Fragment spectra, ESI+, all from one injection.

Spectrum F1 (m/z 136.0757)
72.938 21
91.055 999 C7H7+
119.036 30
119.049 49 C8H7O+
125.961 24
136.076 438 precursor
Interpretation: Ion formula C8H10NO+; adduct and structure open. Likely class: Benzene and substituted derivatives. Elutes at 6.3 min.

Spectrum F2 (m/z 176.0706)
84.045 39
91.055 214 C7H7+
119.049 269 C8H7O+
132.081 73 C9H10N+
136.076 999
140.034 66
160.076 184
160.087 73
161.082 79
163.085 75
Interpretation: Ion formula C10H10NO2+; adduct and structure open. Elutes at 6.3 min.

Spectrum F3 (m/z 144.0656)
70.066 222 C4H8N+
80.050 176 C5H6N+
84.045 674 C4H6NO+
84.960 286
85.029 539 C4H5O2+
98.060 999 C5H8NO+
102.055 274 C4H8NO2+
116.972 265
126.055 245 C6H8NO2+
144.066 859 precursor
Interpretation: Ion formula C6H10NO3+; adduct and structure open. Elutes at 6.3 min.

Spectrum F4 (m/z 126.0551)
80.050 55 C5H6N+
81.034 31
84.045 999 C4H6NO+
84.960 70
96.045 46 C5H6NO+
98.060 75 C5H8NO+
98.080 74
108.045 135 C6H6NO+
109.029 25
126.055 298 precursor
Interpretation: Ion formula C6H8NO2+; adduct and structure open. Possibly an in-source product of F3. Elutes at 6.3 min.

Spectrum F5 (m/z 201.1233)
70.066 231 C4H8N+
74.061 275 C3H8NO+
82.066 282 C5H8N+
83.061 254 C4H7N2+
88.040 441 C3H6NO2+
98.060 56 C5H8NO+
112.076 64 C6H10NO+
114.055 235 C5H8NO2+
116.071 999 C5H10NO2+
121.065 325 C8H9O+
Interpretation: Ion formula C9H17N2O3+; adduct and structure open. Elutes at 6.4 min.

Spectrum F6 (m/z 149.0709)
80.050 430 C5H6N+
81.034 286 C5H5O+
90.904 103
94.066 322 C6H8N+
95.050 218 C6H7O+
108.045 999 C6H6NO+
108.064 147
122.019 89
122.060 485 C7H8NO+
123.044 430
Interpretation: Ion formula C8H9N2O+; adduct and structure open. Elutes at 6.4 min.

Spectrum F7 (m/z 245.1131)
70.066 999 C4H8N+
74.061 26
82.066 42 C5H8N+
86.061 30
88.040 54 C3H6NO2+
96.045 32
112.076 315 C6H10NO+
114.055 113 C5H8NO2+
116.071 124 C5H10NO2+
203.103 67 C8H15N2O4+
Interpretation: Ion C10H17N2O5+, likely [M+H]+ of C10H16N2O5; structure open. Likely class: Carboxylic acids and derivatives. Elutes at 6.4 min.
Candidates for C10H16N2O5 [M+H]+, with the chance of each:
- CC(=O)N1CCCC1C(=O)NC(CO)C(=O)O (in silico) 9%
- Prolylglutamic acid, O=C(O)CCC(NC(=O)C1CCCN1)C(=O)O 3%
- something else 88%

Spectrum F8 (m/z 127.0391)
81.034 456 C5H5O+
109.029 999 C6H5O2+
110.024 21
127.039 173 precursor
Interpretation: Ion formula C6H7O3+; adduct and structure open. Elutes at 6.4 min.

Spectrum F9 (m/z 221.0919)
90.055 428 C3H8NO2+
91.059 204
120.045 627 C7H6NO+
137.071 396 C7H9N2O+
162.055 116 C9H8NO2+
179.081 999 C9H11N2O2+
185.100 141
203.083 113 C11H11N2O2+
203.111 202
221.093 269 precursor
Interpretation: Ion formula C11H13N2O3+; adduct and structure open. Elutes at 6.4 min.

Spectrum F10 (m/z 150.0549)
79.055 88 C6H7+
80.050 163 C5H6N+
81.034 338 C5H5O+
94.066 313 C6H8N+
95.050 260 C6H7O+
108.045 323 C6H6NO+
108.064 67
122.060 331 C7H8NO+
123.044 545 C7H7O2+
150.055 999 precursor
Interpretation: Ion formula C8H8NO2+; adduct and structure open. Elutes at 6.4 min.

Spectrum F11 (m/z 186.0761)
84.045 541 C4H6NO+
96.045 86 C5H6NO+
98.060 122 C5H8NO+
124.040 118 C6H6NO2+
126.055 999 C6H8NO2+
127.059 99
144.066 237 C6H10NO3+
144.085 91
168.066 109 C8H10NO3+
186.076 113 precursor
Interpretation: Ion formula C8H12NO4+; adduct and structure open. Elutes at 6.4 min.

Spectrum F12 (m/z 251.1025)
84.045 999 C4H6NO+
122.060 515 C7H8NO+
126.055 850 C6H8NO2+
149.071 490 C8H9N2O+
150.055 919 C8H8NO2+
167.081 319 C8H11N2O2+
191.082 418 C10H11N2O2+
192.066 403 C10H10NO3+
209.092 208 C10H13N2O3+
251.103 217 precursor
Interpretation: Ion formula C12H15N2O4+; adduct and structure open. Elutes at 6.4 min.

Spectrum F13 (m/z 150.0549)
80.050 34
81.034 26
82.066 416
83.050 555 C5H7O+
107.049 155 C7H7O+
110.060 999
113.035 70
114.038 67
124.076 28
134.060 83
Interpretation: Ion formula C8H8NO2+; adduct and structure open. Co-elutes with F12, which gives this ion as a fragment: possibly formed in the source. Elutes at 6.5 min.

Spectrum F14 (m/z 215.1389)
70.066 142 C4H8N+
86.097 439 C5H12N+
113.071 99 C5H9N2O+
116.071 119 C5H10NO2+
141.102 544 C7H13N2O+
141.139 209 C8H17N2+
162.044 129
169.133 999 C9H17N2O+
197.129 416 C10H17N2O2+
215.139 342 precursor
Interpretation: Ion C10H19N2O3+, likely [M+H]+ of C10H18N2O3; structure open. Elutes at 6.5 min.
Candidates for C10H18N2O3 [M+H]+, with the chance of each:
- CC(C)CC1NC(=O)C(C(C)O)NC1=O 23%
- 3-butan-2-yl-6-(1-hydroxyethyl)piperazine-2,5-dione, CCC(C)C1NC(=O)C(C(C)O)NC1=O (in silico) 10%
- CC(C)CC1NC(C(C)C(=O)O)NC1=O 3%
- something else 64%

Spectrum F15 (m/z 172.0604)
70.066 977 C4H8N+
84.045 837 C4H6NO+
112.040 999 C5H6NO2+
112.076 180
125.961 171
126.055 107 C6H8NO2+
130.050 118 C5H8NO3+
130.966 171
148.977 391
154.050 93 C7H8NO3+
Interpretation: Ion formula C7H10NO4+; adduct and structure open. Elutes at 6.5 min.

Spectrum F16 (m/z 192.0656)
79.055 33
81.034 90 C5H5O+
94.066 101 C6H8N+
95.050 57 C6H7O+
122.060 103 C7H8NO+
123.044 169 C7H7O2+
150.055 999 C8H8NO2+
162.066 79
174.066 44
175.099 32
Interpretation: Ion formula C10H10NO3+; adduct and structure open. Elutes at 6.6 min.

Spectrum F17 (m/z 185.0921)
70.066 38
96.045 339 C5H6NO+
98.060 37
108.045 120 C6H6NO+
113.071 71 C5H9N2O+
125.071 116 C6H9N2O+
126.055 872 C6H8NO2+
143.081 999 C6H11N2O2+
167.081 85 C8H11N2O2+
185.092 83 precursor
Interpretation: Ion formula C8H13N2O3+; adduct and structure open. Elutes at 6.6 min.

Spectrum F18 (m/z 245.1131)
70.066 999 C4H8N+
82.066 38
86.061 30
88.040 43 C3H6NO2+
96.045 32
112.076 303 C6H10NO+
114.055 106 C5H8NO2+
116.071 108 C5H10NO2+
120.081 26
203.103 56 C8H15N2O4+
Interpretation: Ion C10H17N2O5+, likely [M+H]+ of C10H16N2O5; structure open. Likely class: Carboxylic acids and derivatives. Elutes at 6.8 min.
Candidates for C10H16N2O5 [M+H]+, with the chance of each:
- CC(=O)N1CCCC1C(=O)NC(CO)C(=O)O (in silico) 9%
- Prolylglutamic acid, O=C(O)CCC(NC(=O)C1CCCN1)C(=O)O 3%
- something else 88%

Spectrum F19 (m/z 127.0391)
81.034 451 C5H5O+
81.053 58
109.029 999 C6H5O2+
109.048 292
127.039 203 precursor
Interpretation: Ion formula C6H7O3+; adduct and structure open. Elutes at 6.8 min.

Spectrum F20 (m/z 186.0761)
84.045 582 C4H6NO+
96.045 59 C5H6NO+
98.060 111 C5H8NO+
114.055 63 C5H8NO2+
124.040 112 C6H6NO2+
126.055 999 C6H8NO2+
138.055 33
144.066 215 C6H10NO3+
168.066 85 C8H10NO3+
186.077 126 precursor
Interpretation: Ion formula C8H12NO4+; adduct and structure open. Elutes at 6.9 min.

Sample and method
MS platform: Q Exactive
This injection: medium: YMS; extract: methanol; run type: medium control
Title: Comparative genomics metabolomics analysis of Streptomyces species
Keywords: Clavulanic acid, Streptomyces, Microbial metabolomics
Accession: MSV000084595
